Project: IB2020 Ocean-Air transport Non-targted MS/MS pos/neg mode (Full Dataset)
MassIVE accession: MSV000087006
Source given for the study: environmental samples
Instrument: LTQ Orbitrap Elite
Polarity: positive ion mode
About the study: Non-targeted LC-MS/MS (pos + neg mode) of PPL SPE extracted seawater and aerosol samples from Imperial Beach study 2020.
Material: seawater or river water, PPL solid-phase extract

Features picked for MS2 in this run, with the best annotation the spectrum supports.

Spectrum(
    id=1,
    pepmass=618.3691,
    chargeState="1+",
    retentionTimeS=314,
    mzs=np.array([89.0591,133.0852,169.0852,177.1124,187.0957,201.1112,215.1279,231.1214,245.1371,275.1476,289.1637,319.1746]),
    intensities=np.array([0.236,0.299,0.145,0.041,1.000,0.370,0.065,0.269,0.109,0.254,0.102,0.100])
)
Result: Likely formula C27H52O14 ([M+NH4]+, ion C27H56NO14+).
Peak formulas, by exact mass: 89.0591 = C4H9O2+; 133.0852 = C6H13O3+; 169.0852 = C9H13O3+; 187.0957 = C9H15O4+; 201.1112 = C10H17O4+; 215.1279 = C11H19O4+; 231.1214 = C11H19O5+; 245.1371 = C12H21O5+; 275.1476 = C13H23O6+; 289.1637 = C14H25O6+; 319.1746 = C15H27O7+

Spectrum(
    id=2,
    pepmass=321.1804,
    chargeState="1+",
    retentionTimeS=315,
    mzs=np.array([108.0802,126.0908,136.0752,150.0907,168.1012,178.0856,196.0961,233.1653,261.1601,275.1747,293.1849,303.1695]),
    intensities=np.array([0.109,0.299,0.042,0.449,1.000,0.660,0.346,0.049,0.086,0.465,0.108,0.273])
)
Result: Composition C17H25N2O4+; not identified further.
Peak formulas, by exact mass: 108.0802 = C7H10N+; 126.0908 = C7H12NO+; 136.0752 = C8H10NO+; 150.0907 = C9H12NO+; 168.1012 = C9H14NO2+; 178.0856 = C10H12NO2+; 196.0961 = C10H14NO3+; 275.1747 = C16H23N2O2+; 293.1849 = C16H25N2O3+; 303.1695 = C17H23N2O3+

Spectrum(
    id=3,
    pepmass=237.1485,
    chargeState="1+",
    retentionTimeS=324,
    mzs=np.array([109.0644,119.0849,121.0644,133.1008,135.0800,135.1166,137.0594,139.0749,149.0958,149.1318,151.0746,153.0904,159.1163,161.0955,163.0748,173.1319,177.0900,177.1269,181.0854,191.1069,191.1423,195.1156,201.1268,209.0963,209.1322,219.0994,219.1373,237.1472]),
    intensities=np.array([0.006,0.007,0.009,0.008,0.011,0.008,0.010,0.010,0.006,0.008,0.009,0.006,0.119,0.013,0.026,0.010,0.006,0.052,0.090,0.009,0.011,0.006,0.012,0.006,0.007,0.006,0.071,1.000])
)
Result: Composition C14H21O3+; not identified further.
Peak formulas, by exact mass: 109.0644 = C7H9O+; 119.0849 = C9H11+; 121.0644 = C8H9O+; 133.1008 = C10H13+; 135.0800 = C9H11O+; 135.1166 = C10H15+; 137.0594 = C8H9O2+; 139.0749 = C8H11O2+; 149.0958 = C10H13O+; 149.1318 = C11H17+; 151.0746 = C9H11O2+; 153.0904 = C9H13O2+; 159.1163 = C12H15+; 161.0955 = C11H13O+; 163.0748 = C10H11O2+; 173.1319 = C13H17+; 177.0900 = C11H13O2+; 177.1269 = C12H17O+; 181.0854 = C10H13O3+; 191.1069 = C12H15O2+; 191.1423 = C13H19O+; 201.1268 = C14H17O+; 219.1373 = C14H19O2+; 237.1472 = C14H21O3+ precursor

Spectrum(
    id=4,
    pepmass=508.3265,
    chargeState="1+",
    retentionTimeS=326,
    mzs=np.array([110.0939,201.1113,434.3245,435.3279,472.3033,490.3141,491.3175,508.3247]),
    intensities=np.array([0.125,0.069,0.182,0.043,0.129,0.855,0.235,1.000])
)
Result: Composition C28H46NO7+; not identified further.
Peak formulas, by exact mass: 201.1113 = C10H17O4+; 434.3245 = C26H44NO4+; 472.3033 = C28H42NO5+; 490.3141 = C28H44NO6+; 508.3247 = C28H46NO7+ precursor

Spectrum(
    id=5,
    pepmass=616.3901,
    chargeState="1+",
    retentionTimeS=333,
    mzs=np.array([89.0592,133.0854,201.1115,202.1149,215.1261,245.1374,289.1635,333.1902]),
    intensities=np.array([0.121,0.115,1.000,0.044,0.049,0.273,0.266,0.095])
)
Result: Likely formula C28H54O13 ([M+NH4]+, ion C28H58NO13+).
Peak formulas, by exact mass: 89.0592 = C4H9O2+; 133.0854 = C6H13O3+; 201.1115 = C10H17O4+; 215.1261 = C11H19O4+; 245.1374 = C12H21O5+; 289.1635 = C14H25O6+; 333.1902 = C16H29O7+

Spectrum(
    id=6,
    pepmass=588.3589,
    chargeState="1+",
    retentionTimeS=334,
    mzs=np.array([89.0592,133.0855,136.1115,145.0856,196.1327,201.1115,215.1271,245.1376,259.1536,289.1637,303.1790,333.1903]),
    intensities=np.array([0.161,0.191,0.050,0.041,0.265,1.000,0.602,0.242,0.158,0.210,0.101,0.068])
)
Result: Composition C26H54NO13+; not identified further.
Peak formulas, by exact mass: 89.0592 = C4H9O2+; 133.0855 = C6H13O3+; 145.0856 = C7H13O3+; 196.1327 = C11H18NO2+; 201.1115 = C10H17O4+; 215.1271 = C11H19O4+; 245.1376 = C12H21O5+; 259.1536 = C13H23O5+; 289.1637 = C14H25O6+; 303.1790 = C15H27O6+

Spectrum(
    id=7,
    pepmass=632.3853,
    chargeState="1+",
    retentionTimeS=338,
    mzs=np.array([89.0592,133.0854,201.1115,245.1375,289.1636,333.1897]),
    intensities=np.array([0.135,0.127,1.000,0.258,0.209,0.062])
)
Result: Likely formula C28H54O14 ([M+NH4]+, ion C28H58NO14+).
Peak formulas, by exact mass: 89.0592 = C4H9O2+; 133.0854 = C6H13O3+; 201.1115 = C10H17O4+; 245.1375 = C12H21O5+; 289.1636 = C14H25O6+; 333.1897 = C16H29O7+
Structure candidates for C28H54O14 [M+NH4]+, most likely first: O=C(CCCCCCC(=O)OCCOCCOCCOCCOCCO)OCCOCCOCCOCCOCCO (in silico) (13%); O=C(O)CCCCCCC(=O)OCCOCCOCCOCCOCCOCCOCCOCCOCCOCCO (in silico) (6%); other (81%)

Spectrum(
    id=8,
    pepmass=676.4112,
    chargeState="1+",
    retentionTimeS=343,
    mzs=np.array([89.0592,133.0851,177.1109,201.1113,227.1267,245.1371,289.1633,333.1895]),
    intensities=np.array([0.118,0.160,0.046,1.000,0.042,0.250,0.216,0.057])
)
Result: Likely formula C30H58O15 ([M+NH4]+, ion C30H62NO15+).
Peak formulas, by exact mass: 89.0592 = C4H9O2+; 133.0851 = C6H13O3+; 177.1109 = C8H17O4+; 201.1113 = C10H17O4+; 227.1267 = C12H19O4+; 245.1371 = C12H21O5+; 289.1633 = C14H25O6+; 333.1895 = C16H29O7+
Structure candidates for C30H58O15 [M+NH4]+, most likely first: O=C(O)CCCCCCC(=O)OCCOCCOCCOCCOCCOCCOCCOCCOCCOCCOCCO (in silico) (7%); O=C(CCCCCCC(=O)OCCOCCOCCOCCOCCOCCO)OCCOCCOCCOCCOCCO (in silico) (4%); other (89%)

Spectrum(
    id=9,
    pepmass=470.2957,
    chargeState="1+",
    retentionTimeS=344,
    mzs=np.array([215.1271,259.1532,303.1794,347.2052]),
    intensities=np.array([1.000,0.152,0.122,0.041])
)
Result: Likely formula C21H40O10 ([M+NH4]+, ion C21H44NO10+).
Peak formulas, by exact mass: 215.1271 = C11H19O4+
Structure candidates for C21H40O10 [M+NH4]+, most likely first: O=C(O)CCCCCCCC(=O)OCCOCCOCCOCCOCCOCCO (in silico) (21%); other (79%)

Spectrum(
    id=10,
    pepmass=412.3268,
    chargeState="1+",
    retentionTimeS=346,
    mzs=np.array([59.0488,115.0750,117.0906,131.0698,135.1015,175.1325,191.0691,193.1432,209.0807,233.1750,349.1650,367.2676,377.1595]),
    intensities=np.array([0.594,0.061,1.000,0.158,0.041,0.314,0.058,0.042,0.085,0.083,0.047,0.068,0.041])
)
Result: Likely formula C20H42O7 ([M+NH4]+, ion C20H46NO7+).
Peak formulas, by exact mass: 59.0488 = C3H7O+; 115.0750 = C6H11O2+; 117.0906 = C6H13O2+; 131.0698 = C6H11O3+; 135.1015 = C6H15O3+; 175.1325 = C9H19O3+; 193.1432 = C9H21O4+; 367.2676 = C18H39O7+
Structure candidates for C20H42O7 [M+NH4]+, most likely first: CCOC(C)COC(C)COC(C)COC(C)COC(C)COC(C)CO (34%); CCOCC(C)OCC(C)OCC(C)OCC(C)OCC(C)OCC(C)O (19%); other (47%)

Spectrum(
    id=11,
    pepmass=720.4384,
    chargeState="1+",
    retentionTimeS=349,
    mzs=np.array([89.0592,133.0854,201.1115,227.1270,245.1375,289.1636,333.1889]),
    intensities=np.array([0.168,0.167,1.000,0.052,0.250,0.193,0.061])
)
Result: Likely formula C32H62O16 ([M+NH4]+, ion C32H66NO16+).
Peak formulas, by exact mass: 89.0592 = C4H9O2+; 133.0854 = C6H13O3+; 201.1115 = C10H17O4+; 227.1270 = C12H19O4+; 245.1375 = C12H21O5+; 289.1636 = C14H25O6+; 333.1889 = C16H29O7+
Structure candidates for C32H62O16 [M+NH4]+, most likely first: O=C(CCCCCCC(=O)OCCOCCOCCOCCOCCOCCO)OCCOCCOCCOCCOCCOCCO (in silico) (8%); O=C(O)CCCCCCC(=O)OCCOCCOCCOCCOCCOCCOCCOCCOCCOCCOCCOCCO (in silico) (8%); other (84%)

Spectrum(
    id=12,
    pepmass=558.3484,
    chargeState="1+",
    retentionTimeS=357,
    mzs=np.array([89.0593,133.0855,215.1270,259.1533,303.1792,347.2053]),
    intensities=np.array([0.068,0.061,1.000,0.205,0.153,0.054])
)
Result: Likely formula C25H48O12 ([M+NH4]+, ion C25H52NO12+).
Peak formulas, by exact mass: 89.0593 = C4H9O2+; 133.0855 = C6H13O3+; 215.1270 = C11H19O4+; 259.1533 = C13H23O5+; 303.1792 = C15H27O6+
Structure candidates for C25H48O12 [M+NH4]+, most likely first: O=C(O)CCCCCCCC(=O)OCCOCCOCCOCCOCCOCCOCCOCCO (in silico) (13%); O=C(CCCCCCCC(=O)OCCOCCOCCOCCO)OCCOCCOCCOCCO (in silico) (9%); other (78%)

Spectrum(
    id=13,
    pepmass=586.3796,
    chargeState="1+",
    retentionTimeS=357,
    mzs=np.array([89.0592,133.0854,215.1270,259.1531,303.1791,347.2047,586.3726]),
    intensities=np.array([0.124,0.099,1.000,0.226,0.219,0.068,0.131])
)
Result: Likely formula C27H52O12 ([M+NH4]+, ion C27H56NO12+).
Peak formulas, by exact mass: 89.0592 = C4H9O2+; 133.0854 = C6H13O3+; 215.1270 = C11H19O4+; 259.1531 = C13H23O5+; 303.1791 = C15H27O6+; 586.3726 = C27H56NO12+ precursor

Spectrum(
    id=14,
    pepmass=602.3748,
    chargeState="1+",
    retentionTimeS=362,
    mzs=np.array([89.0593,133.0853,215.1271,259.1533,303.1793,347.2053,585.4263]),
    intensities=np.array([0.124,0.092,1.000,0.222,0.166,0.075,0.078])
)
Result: Likely formula C27H52O13 ([M+NH4]+, ion C27H56NO13+).
Peak formulas, by exact mass: 89.0593 = C4H9O2+; 133.0853 = C6H13O3+; 215.1271 = C11H19O4+; 259.1533 = C13H23O5+; 303.1793 = C15H27O6+
Structure candidates for C27H52O13 [M+NH4]+, most likely first: O=C(O)CCCCCCCC(=O)OCCOCCOCCOCCOCCOCCOCCOCCOCCO (in silico) (15%); O=C(CCCCCCCC(=O)OCCOCCOCCOCCOCCO)OCCOCCOCCOCCO (in silico) (7%); other (78%)

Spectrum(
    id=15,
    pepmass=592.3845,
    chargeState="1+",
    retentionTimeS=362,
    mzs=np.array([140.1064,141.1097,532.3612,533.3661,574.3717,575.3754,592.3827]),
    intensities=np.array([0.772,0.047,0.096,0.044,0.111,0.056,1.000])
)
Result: Composition C33H54NO8+; not identified further.
Peak formulas, by exact mass: 140.1064 = C8H14NO+; 532.3612 = C31H50NO6+; 574.3717 = C33H52NO7+; 592.3827 = C33H54NO8+ precursor

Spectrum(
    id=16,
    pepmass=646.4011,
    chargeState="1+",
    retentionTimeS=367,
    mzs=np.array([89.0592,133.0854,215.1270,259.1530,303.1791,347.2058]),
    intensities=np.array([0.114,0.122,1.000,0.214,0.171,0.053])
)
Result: Likely formula C29H56O14 ([M+NH4]+, ion C29H60NO14+).
Peak formulas, by exact mass: 89.0592 = C4H9O2+; 133.0854 = C6H13O3+; 215.1270 = C11H19O4+; 259.1530 = C13H23O5+; 303.1791 = C15H27O6+; 347.2058 = C17H31O7+
Structure candidates for C29H56O14 [M+NH4]+, most likely first: O=C(O)CCCCCCCC(=O)OCCOCCOCCOCCOCCOCCOCCOCCOCCOCCO (in silico) (16%); other (84%)

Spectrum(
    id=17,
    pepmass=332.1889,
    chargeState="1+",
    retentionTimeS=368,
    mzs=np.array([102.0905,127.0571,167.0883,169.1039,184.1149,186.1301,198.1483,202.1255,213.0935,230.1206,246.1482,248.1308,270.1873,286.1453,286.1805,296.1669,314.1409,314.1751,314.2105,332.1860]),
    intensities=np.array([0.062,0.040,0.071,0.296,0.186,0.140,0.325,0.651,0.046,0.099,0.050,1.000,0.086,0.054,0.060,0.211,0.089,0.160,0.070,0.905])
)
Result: Likely formula C16H29NO4S ([M+H]+, ion C16H30NO4S+).
Peak formulas, by exact mass: 102.0905 = C5H12NO+; 127.0571 = C7H11S+; 167.0883 = C10H15S+; 169.1039 = C10H17S+; 184.1149 = C10H18NS+; 186.1301 = C10H20NS+; 198.1483 = C11H20NO2+; 202.1255 = C10H20NOS+; 213.0935 = C11H17O2S+; 230.1206 = C11H20NO2S+; 246.1482 = C15H20NO2+; 248.1308 = C11H22NO3S+; 270.1873 = C15H28NOS+; 286.1453 = C14H24NO3S+; 296.1669 = C16H26NO2S+; 332.1860 = C16H30NO4S+ precursor

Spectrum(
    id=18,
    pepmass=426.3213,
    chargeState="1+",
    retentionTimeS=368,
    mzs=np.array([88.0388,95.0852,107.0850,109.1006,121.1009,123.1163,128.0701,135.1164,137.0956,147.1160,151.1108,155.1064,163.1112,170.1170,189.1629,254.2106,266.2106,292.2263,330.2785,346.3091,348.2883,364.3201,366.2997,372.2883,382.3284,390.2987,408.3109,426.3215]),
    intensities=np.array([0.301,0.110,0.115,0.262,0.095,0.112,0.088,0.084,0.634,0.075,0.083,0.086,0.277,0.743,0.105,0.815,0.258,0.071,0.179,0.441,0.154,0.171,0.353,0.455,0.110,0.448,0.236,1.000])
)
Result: Composition C24H44NO5+; not identified further.
Peak formulas, by exact mass: 88.0388 = C3H6NO2+; 95.0852 = C7H11+; 107.0850 = C8H11+; 109.1006 = C8H13+; 121.1009 = C9H13+; 123.1163 = C9H15+; 128.0701 = C6H10NO2+; 135.1164 = C10H15+; 137.0956 = C9H13O+; 147.1160 = C11H15+; 151.1108 = C10H15O+; 155.1064 = C9H15O2+; 163.1112 = C11H15O+; 170.1170 = C9H16NO2+; 189.1629 = C14H21+; 254.2106 = C15H28NO2+; 266.2106 = C16H28NO2+; 292.2263 = C18H30NO2+; 330.2785 = C22H36NO+; 346.3091 = C23H40NO+; 348.2883 = C22H38NO2+; 364.3201 = C23H42NO2+; 366.2997 = C22H40NO3+; 372.2883 = C24H38NO2+; 390.2987 = C24H40NO3+; 426.3215 = C24H44NO5+ precursor

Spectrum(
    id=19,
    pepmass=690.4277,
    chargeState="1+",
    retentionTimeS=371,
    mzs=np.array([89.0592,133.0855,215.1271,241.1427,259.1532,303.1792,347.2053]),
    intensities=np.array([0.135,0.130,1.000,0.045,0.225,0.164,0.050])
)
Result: Likely formula C31H60O15 ([M+NH4]+, ion C31H64NO15+).
Peak formulas, by exact mass: 89.0592 = C4H9O2+; 133.0855 = C6H13O3+; 215.1271 = C11H19O4+; 241.1427 = C13H21O4+; 259.1532 = C13H23O5+; 303.1792 = C15H27O6+; 347.2053 = C17H31O7+
Structure candidates for C31H60O15 [M+NH4]+, most likely first: O=C(O)CCCCCCCC(=O)OCCOCCOCCOCCOCCOCCOCCOCCOCCOCCOCCO (in silico) (20%); other (80%)

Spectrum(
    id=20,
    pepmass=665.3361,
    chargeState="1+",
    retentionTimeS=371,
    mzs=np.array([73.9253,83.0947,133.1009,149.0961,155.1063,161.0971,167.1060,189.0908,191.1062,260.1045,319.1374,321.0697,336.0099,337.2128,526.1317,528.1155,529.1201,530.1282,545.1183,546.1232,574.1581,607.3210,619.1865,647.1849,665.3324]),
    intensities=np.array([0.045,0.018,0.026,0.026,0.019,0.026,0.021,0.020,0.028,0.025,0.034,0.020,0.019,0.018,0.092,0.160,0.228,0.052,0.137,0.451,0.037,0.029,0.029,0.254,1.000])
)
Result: No confident match or formula.

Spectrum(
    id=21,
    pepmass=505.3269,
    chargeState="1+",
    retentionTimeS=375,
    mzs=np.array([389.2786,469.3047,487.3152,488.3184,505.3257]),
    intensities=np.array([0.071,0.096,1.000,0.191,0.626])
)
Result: Composition C28H45N2O6+; not identified further.
Peak formulas, by exact mass: 389.2786 = C23H37N2O3+; 469.3047 = C28H41N2O4+; 487.3152 = C28H43N2O5+; 505.3257 = C28H45N2O6+ precursor

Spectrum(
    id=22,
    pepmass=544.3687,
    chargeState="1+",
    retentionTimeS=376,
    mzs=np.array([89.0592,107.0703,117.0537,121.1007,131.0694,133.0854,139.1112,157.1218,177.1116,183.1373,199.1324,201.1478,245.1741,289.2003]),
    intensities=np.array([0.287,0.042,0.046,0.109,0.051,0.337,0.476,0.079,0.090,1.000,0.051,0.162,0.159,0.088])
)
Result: Likely formula C25H50O11 ([M+NH4]+, ion C25H54NO11+).
Peak formulas, by exact mass: 89.0592 = C4H9O2+; 107.0703 = C4H11O3+; 117.0537 = C5H9O3+; 121.1007 = C9H13+; 131.0694 = C6H11O3+; 133.0854 = C6H13O3+; 139.1112 = C9H15O+; 157.1218 = C9H17O2+; 177.1116 = C8H17O4+; 183.1373 = C11H19O2+; 199.1324 = C11H19O3+; 201.1478 = C11H21O3+; 245.1741 = C13H25O4+; 289.2003 = C15H29O5+
